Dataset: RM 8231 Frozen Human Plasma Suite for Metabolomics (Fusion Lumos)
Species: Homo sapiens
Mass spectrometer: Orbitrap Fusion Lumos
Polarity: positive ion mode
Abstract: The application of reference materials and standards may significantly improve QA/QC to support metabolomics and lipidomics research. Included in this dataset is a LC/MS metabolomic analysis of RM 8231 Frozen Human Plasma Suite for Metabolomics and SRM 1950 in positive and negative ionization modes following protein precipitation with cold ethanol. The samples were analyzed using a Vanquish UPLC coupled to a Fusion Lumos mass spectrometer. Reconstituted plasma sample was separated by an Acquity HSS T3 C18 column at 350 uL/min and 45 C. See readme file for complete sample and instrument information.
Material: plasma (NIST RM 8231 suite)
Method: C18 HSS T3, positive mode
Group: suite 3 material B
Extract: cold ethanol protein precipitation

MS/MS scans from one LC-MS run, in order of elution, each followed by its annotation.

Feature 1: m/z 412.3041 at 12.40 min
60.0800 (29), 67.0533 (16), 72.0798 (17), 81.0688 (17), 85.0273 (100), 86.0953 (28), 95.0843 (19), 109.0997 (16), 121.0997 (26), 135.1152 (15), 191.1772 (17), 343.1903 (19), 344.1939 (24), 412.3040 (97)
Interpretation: Fragments are those of a acylcarnitine. Mass fits CAR 16:2;O, C23H41NO5, as [M+H]+. Only the carbons, unsaturation and extra oxygens of the chain are known.

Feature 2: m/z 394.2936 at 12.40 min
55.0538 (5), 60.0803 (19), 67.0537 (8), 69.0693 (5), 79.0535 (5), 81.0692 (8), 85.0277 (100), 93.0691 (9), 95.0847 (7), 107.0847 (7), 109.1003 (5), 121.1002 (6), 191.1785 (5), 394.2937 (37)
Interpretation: Lipid: CAR 16:3 (C23H39NO4, [M+H]+).

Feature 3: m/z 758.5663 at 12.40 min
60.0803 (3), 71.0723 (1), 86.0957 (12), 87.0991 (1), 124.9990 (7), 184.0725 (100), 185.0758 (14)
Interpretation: PC 34:2, C42H80NO8P, [M+H]+; phosphatidylcholine by its class-specific fragments.

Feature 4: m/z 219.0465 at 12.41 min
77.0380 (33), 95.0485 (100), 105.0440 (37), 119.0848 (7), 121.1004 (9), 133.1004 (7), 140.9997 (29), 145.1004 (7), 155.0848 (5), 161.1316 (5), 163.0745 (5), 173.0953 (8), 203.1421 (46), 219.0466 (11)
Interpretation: Diphenylsulfone, O=S(=O)(c1ccccc1)c1ccccc1; C12H10O2S, [M+H]+. No standard was run. Class: Benzene and substituted derivatives. Confidence 0.92.
Ranked candidates for C12H10O2S [M+H]+: 0.92 Diphenylsulfone, O=S(=O)(c1ccccc1)c1ccccc1 | 0.08 something else

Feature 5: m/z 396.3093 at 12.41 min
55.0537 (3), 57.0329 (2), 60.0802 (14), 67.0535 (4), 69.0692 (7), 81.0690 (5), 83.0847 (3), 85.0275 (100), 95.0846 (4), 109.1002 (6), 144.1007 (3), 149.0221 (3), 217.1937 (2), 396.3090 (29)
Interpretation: Fragments are those of a acylcarnitine. Mass fits CAR 16:2, C23H41NO4, as [M+H]+.

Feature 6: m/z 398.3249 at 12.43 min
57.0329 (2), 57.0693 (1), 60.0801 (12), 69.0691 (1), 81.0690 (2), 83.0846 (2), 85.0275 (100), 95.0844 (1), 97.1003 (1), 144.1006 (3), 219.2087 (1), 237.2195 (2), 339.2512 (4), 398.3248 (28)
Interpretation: acylcarnitine; CAR 16:1; C23H43NO4; [M+H]+.

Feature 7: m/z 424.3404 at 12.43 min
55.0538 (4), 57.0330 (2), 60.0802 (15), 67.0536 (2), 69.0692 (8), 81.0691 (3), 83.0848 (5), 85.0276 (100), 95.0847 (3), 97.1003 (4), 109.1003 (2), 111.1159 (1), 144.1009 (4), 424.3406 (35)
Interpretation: The ion is C25H46NO4+. Class: Fatty Acyls. Confidence 1.00.

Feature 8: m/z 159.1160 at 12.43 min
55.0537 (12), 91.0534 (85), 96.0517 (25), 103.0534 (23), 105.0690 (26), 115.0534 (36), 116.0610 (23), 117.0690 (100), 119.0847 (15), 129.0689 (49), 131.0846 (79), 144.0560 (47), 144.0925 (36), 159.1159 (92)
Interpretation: The ion is C12H15+. May be an in-source fragment. Confidence 1.00.

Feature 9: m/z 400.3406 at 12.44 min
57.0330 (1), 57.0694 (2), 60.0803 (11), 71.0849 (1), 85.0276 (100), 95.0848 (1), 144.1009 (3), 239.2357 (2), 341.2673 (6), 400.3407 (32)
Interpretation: The ion is C23H46NO4+. Class: Fatty Acyls. Confidence 1.00.

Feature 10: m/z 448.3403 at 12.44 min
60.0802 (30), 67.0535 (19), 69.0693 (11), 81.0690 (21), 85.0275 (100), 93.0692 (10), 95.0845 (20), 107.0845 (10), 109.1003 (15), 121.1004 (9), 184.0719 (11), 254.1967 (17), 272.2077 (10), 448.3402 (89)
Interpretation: [M+H]+ of C27H45NO4. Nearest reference: CAR 20:4; the fit is partial. (acylcarnitine)

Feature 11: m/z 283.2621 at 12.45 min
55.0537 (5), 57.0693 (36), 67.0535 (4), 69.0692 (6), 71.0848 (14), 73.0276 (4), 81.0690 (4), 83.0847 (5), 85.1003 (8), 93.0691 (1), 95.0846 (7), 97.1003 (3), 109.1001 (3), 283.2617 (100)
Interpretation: The ion is C18H35O2+. Confidence 1.00.

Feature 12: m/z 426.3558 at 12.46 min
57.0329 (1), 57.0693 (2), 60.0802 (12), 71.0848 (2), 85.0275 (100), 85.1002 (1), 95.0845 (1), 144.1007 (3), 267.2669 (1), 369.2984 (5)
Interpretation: The ion is C25H48NO4+. Class: Fatty Acyls. Confidence 1.00.

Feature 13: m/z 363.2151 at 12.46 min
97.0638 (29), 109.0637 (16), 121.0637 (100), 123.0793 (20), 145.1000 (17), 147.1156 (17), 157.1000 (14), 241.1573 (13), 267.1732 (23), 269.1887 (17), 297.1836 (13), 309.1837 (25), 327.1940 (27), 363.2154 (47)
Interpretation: [M+H]+ of Hydrocortisone (C21H30O5); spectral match. CC12CCC(=O)C=C1CCC1C2C(O)CC2(C)C1CCC2(O)C(=O)CO. (Lipids and lipid-like molecules / Steroids and steroid derivatives)

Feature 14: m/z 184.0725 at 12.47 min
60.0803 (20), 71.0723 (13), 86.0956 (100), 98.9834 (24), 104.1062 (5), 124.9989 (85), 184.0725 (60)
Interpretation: The ion is C5H15NO4P+. Confidence 1.00.

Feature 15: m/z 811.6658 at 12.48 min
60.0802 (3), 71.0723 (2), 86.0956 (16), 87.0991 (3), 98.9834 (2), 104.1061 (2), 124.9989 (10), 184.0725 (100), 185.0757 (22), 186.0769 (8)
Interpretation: Fragments are those of a sphingomyelin. Mass fits SM 42:3;O2, C47H91N2O6P, as [M+H]+.

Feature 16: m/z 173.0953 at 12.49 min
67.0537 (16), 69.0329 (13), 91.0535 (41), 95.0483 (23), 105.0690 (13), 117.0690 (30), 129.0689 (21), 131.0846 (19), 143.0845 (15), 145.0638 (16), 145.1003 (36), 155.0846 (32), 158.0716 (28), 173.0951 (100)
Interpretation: The ion is C12H13O+. Confidence 1.00.

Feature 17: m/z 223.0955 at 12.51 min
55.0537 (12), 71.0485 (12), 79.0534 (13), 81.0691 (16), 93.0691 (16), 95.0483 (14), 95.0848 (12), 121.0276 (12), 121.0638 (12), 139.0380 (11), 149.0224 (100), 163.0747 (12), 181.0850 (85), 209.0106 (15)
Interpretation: The ion is C12H15O4+. Confidence 1.00.

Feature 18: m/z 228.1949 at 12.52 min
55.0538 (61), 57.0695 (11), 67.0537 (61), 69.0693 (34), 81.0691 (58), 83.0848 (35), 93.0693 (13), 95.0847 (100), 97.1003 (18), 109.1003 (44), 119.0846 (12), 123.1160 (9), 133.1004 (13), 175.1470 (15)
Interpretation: The ion is C13H26NO2+. Confidence 1.00.

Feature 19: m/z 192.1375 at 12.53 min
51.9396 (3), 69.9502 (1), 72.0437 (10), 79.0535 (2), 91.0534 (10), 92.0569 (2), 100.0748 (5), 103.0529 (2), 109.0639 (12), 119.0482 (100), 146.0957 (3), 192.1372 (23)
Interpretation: Neutral formula C12H17NO ([M+H]+); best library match DEET, SMILES CCN(CC)C(=O)c1cccc(C)c1. Belongs to Benzene and substituted derivatives.

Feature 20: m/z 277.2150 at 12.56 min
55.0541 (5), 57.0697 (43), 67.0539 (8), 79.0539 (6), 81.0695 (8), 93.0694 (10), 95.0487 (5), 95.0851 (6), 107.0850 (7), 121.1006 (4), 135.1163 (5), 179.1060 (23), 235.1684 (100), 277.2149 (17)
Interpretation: The ion is C18H29O2+. Confidence 1.00.

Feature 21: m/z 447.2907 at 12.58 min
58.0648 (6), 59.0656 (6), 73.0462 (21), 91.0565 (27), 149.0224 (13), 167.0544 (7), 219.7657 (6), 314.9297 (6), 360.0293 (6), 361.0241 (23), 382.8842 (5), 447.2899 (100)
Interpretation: Not annotated.

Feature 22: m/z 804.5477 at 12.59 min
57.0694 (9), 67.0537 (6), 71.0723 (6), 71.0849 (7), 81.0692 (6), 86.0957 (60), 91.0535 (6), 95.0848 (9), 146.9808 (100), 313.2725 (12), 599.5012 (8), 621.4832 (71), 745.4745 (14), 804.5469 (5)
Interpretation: Ion C44H80NNaO8P+, likely [M+Na]+ of C44H80NO8P; structure open. Class: Glycerophospholipids. Confidence 0.93.

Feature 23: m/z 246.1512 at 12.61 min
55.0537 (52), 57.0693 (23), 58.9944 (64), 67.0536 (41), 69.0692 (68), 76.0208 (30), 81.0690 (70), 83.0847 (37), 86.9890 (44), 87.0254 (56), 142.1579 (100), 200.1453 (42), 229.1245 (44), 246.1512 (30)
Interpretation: The ion is C12H24NO2S+. Class: Carboxylic acids and derivatives. Confidence 1.00.

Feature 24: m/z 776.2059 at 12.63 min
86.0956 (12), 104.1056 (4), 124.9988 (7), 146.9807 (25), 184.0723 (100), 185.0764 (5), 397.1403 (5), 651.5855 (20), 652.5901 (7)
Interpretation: No confident match or formula.

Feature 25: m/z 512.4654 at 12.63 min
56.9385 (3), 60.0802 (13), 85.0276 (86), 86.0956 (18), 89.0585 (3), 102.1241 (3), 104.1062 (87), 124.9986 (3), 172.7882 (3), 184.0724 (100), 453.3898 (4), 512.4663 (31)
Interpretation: [M+H]+ of CAR 24:0, C31H61NO4 (rule-based lipid annotation). The spectrum gives chain length, not branching or attachment site.

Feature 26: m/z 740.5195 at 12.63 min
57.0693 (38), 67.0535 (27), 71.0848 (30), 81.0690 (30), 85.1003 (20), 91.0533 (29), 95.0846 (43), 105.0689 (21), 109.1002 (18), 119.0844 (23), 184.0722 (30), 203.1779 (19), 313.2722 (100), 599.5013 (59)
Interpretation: The ion is C41H75NO8P+. Class: Glycerophospholipids. Confidence 1.00.

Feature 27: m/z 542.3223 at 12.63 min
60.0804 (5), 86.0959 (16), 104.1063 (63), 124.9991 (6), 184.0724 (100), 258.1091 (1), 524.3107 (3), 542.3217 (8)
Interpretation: lysophosphatidylcholine; LPC 20:5; C28H48NO7P; [M+H]+.

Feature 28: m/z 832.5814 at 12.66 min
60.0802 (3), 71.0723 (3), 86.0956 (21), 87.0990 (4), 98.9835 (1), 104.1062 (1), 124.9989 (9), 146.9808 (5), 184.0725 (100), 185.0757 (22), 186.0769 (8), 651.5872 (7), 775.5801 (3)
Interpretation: Ion C48H83NO8P+, likely [M+H]+ of C48H82NO8P; structure open. Class: Glycerophospholipids. Confidence 0.96.

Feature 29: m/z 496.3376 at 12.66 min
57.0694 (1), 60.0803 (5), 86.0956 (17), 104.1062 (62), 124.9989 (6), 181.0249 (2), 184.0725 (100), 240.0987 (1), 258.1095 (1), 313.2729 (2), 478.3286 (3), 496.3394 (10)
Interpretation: [M+H]+ of LPC 16:0, C24H50NO7P (rule-based lipid annotation).

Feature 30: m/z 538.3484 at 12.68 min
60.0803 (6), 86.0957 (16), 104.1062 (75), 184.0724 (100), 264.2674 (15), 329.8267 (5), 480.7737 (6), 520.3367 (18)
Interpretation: [M+H]+ of LPC 18:1;O, C26H52NO8P. Confidence 0.91.

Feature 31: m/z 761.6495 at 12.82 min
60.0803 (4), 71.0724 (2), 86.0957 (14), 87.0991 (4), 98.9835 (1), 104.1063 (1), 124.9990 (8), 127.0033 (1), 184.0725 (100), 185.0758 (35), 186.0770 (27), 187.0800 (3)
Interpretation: Fragments are those of a sphingomyelin. Mass fits SM 38:0;O2, C43H89N2O6P, as [M+H]+.

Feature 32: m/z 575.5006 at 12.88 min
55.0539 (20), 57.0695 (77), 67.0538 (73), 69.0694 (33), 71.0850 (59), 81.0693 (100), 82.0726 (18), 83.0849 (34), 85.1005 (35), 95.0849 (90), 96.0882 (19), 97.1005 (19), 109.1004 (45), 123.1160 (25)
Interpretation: The ion is C37H67O4+. Class: Glycerolipids. Confidence 1.00.

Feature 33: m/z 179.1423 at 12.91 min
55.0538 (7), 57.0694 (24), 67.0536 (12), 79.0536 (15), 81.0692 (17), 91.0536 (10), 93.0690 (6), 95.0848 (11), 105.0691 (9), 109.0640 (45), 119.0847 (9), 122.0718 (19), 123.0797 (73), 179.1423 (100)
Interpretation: The ion is C12H19O+. Confidence 1.00.
